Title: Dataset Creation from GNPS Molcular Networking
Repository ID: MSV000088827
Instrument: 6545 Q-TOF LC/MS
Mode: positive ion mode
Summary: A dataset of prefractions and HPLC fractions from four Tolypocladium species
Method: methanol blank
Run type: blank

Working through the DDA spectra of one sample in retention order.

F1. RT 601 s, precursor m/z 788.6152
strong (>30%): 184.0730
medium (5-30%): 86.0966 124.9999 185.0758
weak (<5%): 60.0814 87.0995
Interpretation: Lipid: PC 36:1 (C44H86NO8P, [M+H]+).
Peak assignments: 86.0966 C5H12N+; 124.9999 C2H6O4P+; 184.0730 C5H15NO4P+

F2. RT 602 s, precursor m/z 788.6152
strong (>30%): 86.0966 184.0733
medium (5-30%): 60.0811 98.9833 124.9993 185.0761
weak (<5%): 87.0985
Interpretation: Level 3: PC 36:1 | C44H86NO8P | [M+H]+. Only the total of carbons and double bonds is known.
Peak assignments: 60.0811 C3H10N+; 86.0966 C5H12N+; 98.9833 H4O4P+; 124.9993 C2H6O4P+; 184.0733 C5H15NO4P+

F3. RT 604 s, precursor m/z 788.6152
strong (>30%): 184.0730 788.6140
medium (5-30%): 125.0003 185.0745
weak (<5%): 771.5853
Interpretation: Level 3: PC 36:1 | C44H86NO8P | [M+H]+.
Peak assignments: 125.0003 C2H6O4P+; 184.0730 C5H15NO4P+; 788.6140 C44H87NO8P+ precursor

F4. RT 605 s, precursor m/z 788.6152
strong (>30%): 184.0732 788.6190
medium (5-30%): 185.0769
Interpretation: [M+H]+ of PC 36:1, C44H86NO8P (rule-based lipid annotation). Only the total of carbons and double bonds is known.
Peak assignments: 184.0732 C5H15NO4P+; 788.6190 C44H87NO8P+ precursor

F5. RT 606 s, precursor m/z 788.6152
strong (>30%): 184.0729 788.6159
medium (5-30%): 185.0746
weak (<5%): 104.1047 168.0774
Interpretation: [M+H]+ of PC 36:1, C44H86NO8P (rule-based lipid annotation).
Peak assignments: 168.0774 C5H15NO3P+; 184.0729 C5H15NO4P+; 788.6159 C44H87NO8P+ precursor

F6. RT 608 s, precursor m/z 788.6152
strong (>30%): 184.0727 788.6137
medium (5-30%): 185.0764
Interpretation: Fragments are those of a phosphatidylcholine. Mass fits PC 36:1, C44H86NO8P, as [M+H]+.
Peak assignments: 184.0727 C5H15NO4P+; 788.6137 C44H87NO8P+ precursor

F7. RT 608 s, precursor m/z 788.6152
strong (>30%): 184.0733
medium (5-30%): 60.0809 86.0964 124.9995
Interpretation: phosphatidylcholine; PC 36:1; C44H86NO8P; [M+H]+.
Peak assignments: 60.0809 C3H10N+; 86.0964 C5H12N+; 124.9995 C2H6O4P+; 184.0733 C5H15NO4P+

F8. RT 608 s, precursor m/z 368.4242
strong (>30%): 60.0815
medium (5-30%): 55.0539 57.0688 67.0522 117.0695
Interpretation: Composition C25H54N+; not identified further. Likely class: Organonitrogen compounds.
Candidates for C25H54N [M]+, with the chance of each: docosyl(trimethyl)azanium, CCCCCCCCCCCCCCCCCCCCCC[N+](C)(C)C, p=0.17; docosan-6-yl(trimethyl)azanium, CCCCCCCCCCCCCCCCC(CCCCC)[N+](C)(C)C, p=0.05; docosan-9-yl(trimethyl)azanium, CCCCCCCCCCCCCC(CCCCCCCC)[N+](C)(C)C, p=0.04; docosan-8-yl(trimethyl)azanium, CCCCCCCCCCCCCCC(CCCCCCC)[N+](C)(C)C, p=0.04; docosan-2-yl(trimethyl)azanium, CCCCCCCCCCCCCCCCCCCCC(C)[N+](C)(C)C, p=0.04; none of these, p=0.66
Peak assignments: 55.0539 C4H7+; 57.0688 C4H9+; 60.0815 C3H10N+
